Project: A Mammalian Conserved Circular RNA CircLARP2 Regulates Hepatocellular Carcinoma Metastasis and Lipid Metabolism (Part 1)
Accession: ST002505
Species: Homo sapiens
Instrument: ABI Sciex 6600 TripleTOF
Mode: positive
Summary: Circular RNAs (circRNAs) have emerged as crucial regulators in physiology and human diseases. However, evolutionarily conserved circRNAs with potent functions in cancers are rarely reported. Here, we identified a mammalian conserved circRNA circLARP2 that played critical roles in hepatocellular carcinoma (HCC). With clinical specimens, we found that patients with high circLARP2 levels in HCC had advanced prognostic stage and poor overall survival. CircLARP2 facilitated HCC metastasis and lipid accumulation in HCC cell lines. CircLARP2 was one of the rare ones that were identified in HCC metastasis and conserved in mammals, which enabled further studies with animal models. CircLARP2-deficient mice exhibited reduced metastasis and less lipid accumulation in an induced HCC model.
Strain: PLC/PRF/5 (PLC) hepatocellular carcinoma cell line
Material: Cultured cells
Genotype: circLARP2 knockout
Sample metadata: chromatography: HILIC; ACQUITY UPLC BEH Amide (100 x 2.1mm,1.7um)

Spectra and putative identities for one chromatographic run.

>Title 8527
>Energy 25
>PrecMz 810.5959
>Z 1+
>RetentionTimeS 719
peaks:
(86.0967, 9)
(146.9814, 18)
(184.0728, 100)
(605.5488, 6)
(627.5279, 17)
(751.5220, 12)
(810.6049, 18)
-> The ion is C44H86NNaO8P+. Estimated probability 0.95.
Annotated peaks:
- m/z 86.0967 C5H12N+
- m/z 146.9814 C2H5NaO4P+
- m/z 810.6049 C44H86NNaO8P+ (precursor)

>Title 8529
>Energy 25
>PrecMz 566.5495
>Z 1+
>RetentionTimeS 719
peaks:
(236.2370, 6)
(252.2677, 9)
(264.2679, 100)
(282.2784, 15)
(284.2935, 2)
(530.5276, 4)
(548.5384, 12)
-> Lipid: Cer 18:1;O2/18:0 (C36H71NO3, [M+H]+). Double-bond positions are not determined.
Annotated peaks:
- m/z 236.2370 C16H30N+
- m/z 252.2677 C17H34N+
- m/z 264.2679 C18H34N+
- m/z 282.2784 C18H36NO+

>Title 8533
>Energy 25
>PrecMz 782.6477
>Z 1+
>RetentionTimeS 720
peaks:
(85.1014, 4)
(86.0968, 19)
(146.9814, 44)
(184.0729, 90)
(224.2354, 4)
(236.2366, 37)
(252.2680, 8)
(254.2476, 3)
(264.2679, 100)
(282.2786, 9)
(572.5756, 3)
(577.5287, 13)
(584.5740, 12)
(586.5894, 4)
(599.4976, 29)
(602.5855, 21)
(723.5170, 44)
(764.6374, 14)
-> hexosylceramide; HexCer 40:2;O2; C46H87NO8; [M+H]+.
Annotated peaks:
- m/z 236.2366 C16H30N+
- m/z 252.2680 C17H34N+
- m/z 264.2679 C18H34N+
- m/z 282.2786 C18H36NO+
- m/z 602.5855 C40H76NO2+ (C6H12O6 lost)

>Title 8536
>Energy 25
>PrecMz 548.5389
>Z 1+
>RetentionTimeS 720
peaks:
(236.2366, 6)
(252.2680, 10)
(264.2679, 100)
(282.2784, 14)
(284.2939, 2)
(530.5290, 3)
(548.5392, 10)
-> Level 3: Cer 18:1;O2/18:0 | C36H71NO3 | [M+H-H2O]+.
Annotated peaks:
- m/z 236.2366 C16H30N+
- m/z 252.2680 C17H34N+
- m/z 264.2679 C18H34N+
- m/z 282.2784 C18H36NO+
- m/z 548.5392 C36H70NO2+ (precursor)

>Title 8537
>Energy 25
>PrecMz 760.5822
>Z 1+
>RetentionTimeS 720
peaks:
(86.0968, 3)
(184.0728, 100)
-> Likely formula C42H82NO8P ([M+H]+, ion C42H83NO8P+). Estimated probability 0.94.
Annotated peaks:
- m/z 184.0728 C5H15NO4P+

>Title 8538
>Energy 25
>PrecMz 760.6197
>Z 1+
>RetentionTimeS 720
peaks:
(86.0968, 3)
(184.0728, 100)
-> [M+H]+ of PC O-35:1, C43H86NO7P. Estimated probability 0.93.
Annotated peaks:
- m/z 184.0728 C5H15NO4P+

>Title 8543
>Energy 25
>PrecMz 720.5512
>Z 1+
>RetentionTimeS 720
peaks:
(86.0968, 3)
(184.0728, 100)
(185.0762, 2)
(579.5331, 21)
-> The ion is C39H79NO8P+. Estimated probability 0.99.
Annotated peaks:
- m/z 184.0728 C5H15NO4P+

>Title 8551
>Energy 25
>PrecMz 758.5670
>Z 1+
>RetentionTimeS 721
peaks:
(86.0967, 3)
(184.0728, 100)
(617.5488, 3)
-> phosphatidylcholine; PC 34:2; C42H80NO8P; [M+H]+.
Annotated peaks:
- m/z 184.0728 C5H15NO4P+

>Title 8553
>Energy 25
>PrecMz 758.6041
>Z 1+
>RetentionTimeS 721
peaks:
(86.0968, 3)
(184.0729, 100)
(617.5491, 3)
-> Likely formula C43H84NO7P ([M+H]+, ion C43H85NO7P+). Estimated probability 0.98.
Annotated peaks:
- m/z 184.0729 C5H15NO4P+

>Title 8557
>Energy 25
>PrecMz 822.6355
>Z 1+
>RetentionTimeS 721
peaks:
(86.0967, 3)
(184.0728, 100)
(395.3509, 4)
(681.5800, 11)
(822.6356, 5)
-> Level 3: PC O-40:5 | C48H88NO7P | [M+H]+.
Annotated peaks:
- m/z 184.0728 C5H15NO4P+
- m/z 395.3509 C25H47O3+
- m/z 822.6356 C48H89NO7P+ (precursor)

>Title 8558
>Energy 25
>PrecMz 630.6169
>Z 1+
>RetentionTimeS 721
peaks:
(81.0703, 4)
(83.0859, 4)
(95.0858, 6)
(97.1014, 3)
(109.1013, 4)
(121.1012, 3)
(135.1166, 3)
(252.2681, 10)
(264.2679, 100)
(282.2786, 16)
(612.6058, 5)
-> The ion is C42H80NO2+. Estimated probability 1.00.
Annotated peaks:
- m/z 95.0858 C7H11+
- m/z 252.2681 C17H34N+
- m/z 264.2679 C18H34N+
- m/z 282.2786 C18H36NO+

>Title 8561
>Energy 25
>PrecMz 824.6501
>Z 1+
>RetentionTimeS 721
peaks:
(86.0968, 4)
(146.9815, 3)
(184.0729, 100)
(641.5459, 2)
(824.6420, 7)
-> [M+H]+ of PC O-40:4, C48H90NO7P. Estimated probability 0.93.
Annotated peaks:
- m/z 86.0968 C5H12N+
- m/z 184.0729 C5H15NO4P+

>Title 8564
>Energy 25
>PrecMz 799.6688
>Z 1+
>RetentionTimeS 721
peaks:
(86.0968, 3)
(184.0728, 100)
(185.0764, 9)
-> [M+H]+ of SM 41:2;O2, C46H91N2O6P. Estimated probability 0.99.
Annotated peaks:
- m/z 184.0728 C5H15NO4P+

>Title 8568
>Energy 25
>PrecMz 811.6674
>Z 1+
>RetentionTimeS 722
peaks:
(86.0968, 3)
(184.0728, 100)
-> [M+H]+ of SM 42:3;O2, C47H91N2O6P. Estimated probability 1.00.
Annotated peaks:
- m/z 184.0728 C5H15NO4P+

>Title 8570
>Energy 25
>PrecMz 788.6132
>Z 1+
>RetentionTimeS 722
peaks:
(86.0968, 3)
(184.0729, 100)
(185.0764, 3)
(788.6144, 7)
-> Likely formula C44H86NO8P ([M+H]+, ion C44H87NO8P+). Class: Glycerophospholipids. Estimated probability 0.99.
Annotated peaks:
- m/z 184.0729 C5H15NO4P+
- m/z 788.6144 C44H87NO8P+ (precursor)

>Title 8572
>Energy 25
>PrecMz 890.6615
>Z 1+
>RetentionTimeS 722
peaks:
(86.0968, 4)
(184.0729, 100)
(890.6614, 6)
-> [M+H]+ of PC 44:6, C52H92NO8P. Estimated probability 1.00.
Annotated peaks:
- m/z 184.0729 C5H15NO4P+
- m/z 890.6614 C52H93NO8P+ (precursor)

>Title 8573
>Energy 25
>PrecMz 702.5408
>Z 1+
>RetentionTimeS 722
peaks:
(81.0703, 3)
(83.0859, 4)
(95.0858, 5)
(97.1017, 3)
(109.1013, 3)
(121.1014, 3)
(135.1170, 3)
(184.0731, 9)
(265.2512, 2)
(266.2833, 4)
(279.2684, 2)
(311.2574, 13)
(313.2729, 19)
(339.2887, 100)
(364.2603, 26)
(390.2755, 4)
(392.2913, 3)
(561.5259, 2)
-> Likely formula C39H76NO7P ([M+H]+, ion C39H77NO7P+). Class: Glycerophospholipids. Estimated probability 0.98.
Annotated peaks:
- m/z 95.0858 C7H11+
- m/z 184.0731 C5H15NO4P+
- m/z 311.2574 C19H35O3+
- m/z 313.2729 C19H37O3+
- m/z 339.2887 C21H39O3+
- m/z 364.2603 C18H39NO4P+

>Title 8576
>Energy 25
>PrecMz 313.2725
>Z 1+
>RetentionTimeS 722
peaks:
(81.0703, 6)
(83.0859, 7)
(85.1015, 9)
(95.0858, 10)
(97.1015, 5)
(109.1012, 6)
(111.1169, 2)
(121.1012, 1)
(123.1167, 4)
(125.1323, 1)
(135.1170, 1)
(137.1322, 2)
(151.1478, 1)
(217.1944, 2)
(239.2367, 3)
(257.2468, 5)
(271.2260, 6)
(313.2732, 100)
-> The ion is C19H37O3+. Possibly formed in the source. Estimated probability 1.00.
Annotated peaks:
- m/z 81.0703 C6H9+
- m/z 83.0859 C6H11+
- m/z 85.1015 C6H13+
- m/z 95.0858 C7H11+
- m/z 97.1015 C7H13+
- m/z 109.1012 C8H13+
- m/z 111.1169 C8H15+
- m/z 121.1012 C9H13+ (C10H24O3 lost)
- m/z 123.1167 C9H15+ (C10H22O3 lost)
- m/z 125.1323 C9H17+ (C10H20O3 lost)
- m/z 135.1170 C10H15+ (C9H22O3 lost)
- m/z 137.1322 C10H17+ (C9H20O3 lost)
- m/z 151.1478 C11H19+ (C8H18O3 lost)
- m/z 217.1944 C16H25+ (C3H12O3 lost)
- m/z 239.2367 C16H31O+ (C3H6O2 lost)
- m/z 257.2468 C16H33O2+ (C3H4O lost)
- m/z 271.2260 C16H31O3+ (C3H6 lost)
- m/z 313.2732 C19H37O3+ (precursor)

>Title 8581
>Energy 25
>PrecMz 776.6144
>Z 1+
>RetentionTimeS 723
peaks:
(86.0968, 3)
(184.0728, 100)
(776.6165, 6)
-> [M+H]+ of PC 35:0, C43H86NO8P. Estimated probability 1.00.
Annotated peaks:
- m/z 184.0728 C5H15NO4P+
- m/z 776.6165 C43H87NO8P+ (precursor)

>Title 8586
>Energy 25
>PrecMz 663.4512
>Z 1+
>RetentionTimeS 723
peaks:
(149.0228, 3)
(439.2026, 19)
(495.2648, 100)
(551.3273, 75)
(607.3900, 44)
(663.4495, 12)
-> Tris(2,4-di-tert-butylphenyl)phosphate, C42H63O4P, [M+H]+, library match (level 2). SMILES CC(C)(C)c1ccc(OP(=O)(Oc2ccc(C(C)(C)C)cc2C(C)(C)C)Oc2ccc(C(C)(C)C)cc2C(C)(C)C)c(C(C)(C)C)c1.
Annotated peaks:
- m/z 439.2026 C26H32O4P+
- m/z 495.2648 C30H40O4P+ (C12H24 lost)
- m/z 551.3273 C34H48O4P+ (C8H16 lost)
- m/z 607.3900 C38H56O4P+ (C4H8 lost)
- m/z 663.4495 C42H64O4P+ (precursor)

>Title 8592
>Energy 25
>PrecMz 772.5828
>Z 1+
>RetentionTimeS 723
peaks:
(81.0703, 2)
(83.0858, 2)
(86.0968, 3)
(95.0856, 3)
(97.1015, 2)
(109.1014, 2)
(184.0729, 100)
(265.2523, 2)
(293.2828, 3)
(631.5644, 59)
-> The ion is C43H83NO8P+. Class: Glycerophospholipids. Estimated probability 1.00.
Annotated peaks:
- m/z 184.0729 C5H15NO4P+
- m/z 631.5644 C41H75O4+ (C2H8NO4P lost)

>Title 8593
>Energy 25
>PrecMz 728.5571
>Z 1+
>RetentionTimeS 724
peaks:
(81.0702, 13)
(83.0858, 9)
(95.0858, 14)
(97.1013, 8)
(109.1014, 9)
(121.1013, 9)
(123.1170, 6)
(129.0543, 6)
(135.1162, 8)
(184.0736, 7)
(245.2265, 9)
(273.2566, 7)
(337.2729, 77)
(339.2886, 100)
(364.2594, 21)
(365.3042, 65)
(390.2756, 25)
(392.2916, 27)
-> Likely formula C41H78NO7P ([M+H]+, ion C41H79NO7P+). Class: Glycerophospholipids. Estimated probability 0.98.
Annotated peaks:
- m/z 81.0702 C6H9+
- m/z 83.0858 C6H11+
- m/z 95.0858 C7H11+
- m/z 97.1013 C7H13+
- m/z 109.1014 C8H13+
- m/z 121.1013 C9H13+
- m/z 123.1170 C9H15+
- m/z 129.0543 C6H9O3+
- m/z 135.1162 C10H15+
- m/z 184.0736 C5H15NO4P+
- m/z 245.2265 C18H29+
- m/z 337.2729 C21H37O3+
- m/z 339.2886 C21H39O3+
- m/z 365.3042 C23H41O3+
- m/z 390.2756 C24H38O4+•
- m/z 392.2916 C20H43NO4P+

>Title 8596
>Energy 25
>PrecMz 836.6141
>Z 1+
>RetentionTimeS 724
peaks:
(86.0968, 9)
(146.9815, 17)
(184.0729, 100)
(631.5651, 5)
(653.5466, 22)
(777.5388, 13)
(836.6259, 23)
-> The ion is C46H88NNaO8P+. Class: Glycerophospholipids. This ion alone may not settle the call. Estimated probability 0.96.
Annotated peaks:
- m/z 86.0968 C5H12N+
- m/z 146.9815 C2H5NaO4P+
- m/z 777.5388 C43H79NaO8P+ (C3H9N lost)

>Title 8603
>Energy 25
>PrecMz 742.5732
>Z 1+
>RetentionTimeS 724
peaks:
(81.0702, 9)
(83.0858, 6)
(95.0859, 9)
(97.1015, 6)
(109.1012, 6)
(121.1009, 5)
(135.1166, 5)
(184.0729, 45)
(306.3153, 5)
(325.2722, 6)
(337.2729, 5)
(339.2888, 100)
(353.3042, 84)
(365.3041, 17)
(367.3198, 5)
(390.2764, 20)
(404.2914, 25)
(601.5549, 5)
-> The ion is C42H81NO7P+. Estimated probability 0.97.
Annotated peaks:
- m/z 81.0702 C6H9+
- m/z 83.0858 C6H11+
- m/z 95.0859 C7H11+
- m/z 97.1015 C7H13+
- m/z 109.1012 C8H13+
- m/z 121.1009 C9H13+
- m/z 135.1166 C10H15+
- m/z 184.0729 C5H15NO4P+
- m/z 306.3153 C21H40N+
- m/z 337.2729 C21H37O3+
- m/z 339.2888 C21H39O3+
- m/z 353.3042 C22H41O3+
- m/z 365.3041 C23H41O3+
- m/z 367.3198 C23H43O3+
- m/z 390.2764 C20H41NO4P+
- m/z 404.2914 C21H43NO4P+
- m/z 601.5549 C40H73O3+ (C2H8NO4P lost)

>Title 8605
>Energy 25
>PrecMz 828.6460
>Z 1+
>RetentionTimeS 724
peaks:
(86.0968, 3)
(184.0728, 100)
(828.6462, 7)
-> Ion formula probably C47H91NO8P+.
Annotated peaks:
- m/z 184.0728 C5H15NO4P+
- m/z 828.6462 C47H91NO8P+ (precursor)

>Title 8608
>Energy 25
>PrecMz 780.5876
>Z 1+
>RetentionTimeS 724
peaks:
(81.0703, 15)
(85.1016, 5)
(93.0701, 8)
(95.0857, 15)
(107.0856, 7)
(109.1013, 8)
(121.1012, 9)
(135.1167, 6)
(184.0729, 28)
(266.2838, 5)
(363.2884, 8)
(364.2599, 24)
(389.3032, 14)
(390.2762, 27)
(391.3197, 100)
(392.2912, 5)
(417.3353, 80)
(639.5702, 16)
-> The ion is C45H83NO7P+. Estimated probability 1.00.
Annotated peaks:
- m/z 81.0703 C6H9+
- m/z 85.1016 C6H13+
- m/z 93.0701 C7H9+
- m/z 95.0857 C7H11+
- m/z 107.0856 C8H11+
- m/z 109.1013 C8H13+
- m/z 121.1012 C9H13+
- m/z 135.1167 C10H15+
- m/z 184.0729 C5H15NO4P+
- m/z 266.2838 C18H36N+
- m/z 363.2884 C23H39O3+
- m/z 364.2599 C22H36O4+•
- m/z 390.2762 C20H41NO4P+
- m/z 391.3197 C25H43O3+
- m/z 417.3353 C27H45O3+
- m/z 639.5702 C43H75O3+ (C2H8NO4P lost)

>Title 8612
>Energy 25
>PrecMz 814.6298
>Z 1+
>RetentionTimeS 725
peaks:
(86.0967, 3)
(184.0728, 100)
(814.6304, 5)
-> Likely formula C46H88NO8P ([M+H]+, ion C46H89NO8P+). Estimated probability 0.95.
Annotated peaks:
- m/z 184.0728 C5H15NO4P+
- m/z 814.6304 C46H89NO8P+ (precursor)

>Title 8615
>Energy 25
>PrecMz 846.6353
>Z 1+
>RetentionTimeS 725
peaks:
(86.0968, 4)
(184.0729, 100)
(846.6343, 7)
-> Likely formula C50H88NO7P ([M+H]+, ion C50H89NO7P+). Class: Glycerophospholipids. Estimated probability 0.99.
Annotated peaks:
- m/z 86.0968 C5H12N+
- m/z 184.0729 C5H15NO4P+
- m/z 846.6343 C50H89NO7P+ (precursor)

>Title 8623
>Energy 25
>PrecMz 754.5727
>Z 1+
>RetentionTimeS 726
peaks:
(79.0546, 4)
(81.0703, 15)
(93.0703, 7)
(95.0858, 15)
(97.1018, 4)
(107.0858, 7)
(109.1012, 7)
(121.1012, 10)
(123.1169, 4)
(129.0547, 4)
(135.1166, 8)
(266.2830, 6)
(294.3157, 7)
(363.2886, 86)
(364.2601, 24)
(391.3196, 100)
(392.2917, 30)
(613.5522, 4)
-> The ion is C43H81NO7P+. Class: Glycerophospholipids. Estimated probability 1.00.
Annotated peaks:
- m/z 81.0703 C6H9+
- m/z 93.0703 C7H9+
- m/z 95.0858 C7H11+
- m/z 107.0858 C8H11+
- m/z 109.1012 C8H13+
- m/z 121.1012 C9H13+
- m/z 123.1169 C9H15+
- m/z 135.1166 C10H15+
- m/z 294.3157 C20H40N+
- m/z 363.2886 C23H39O3+
- m/z 364.2601 C22H36O4+•
- m/z 391.3196 C25H43O3+
- m/z 392.2917 C20H43NO4P+
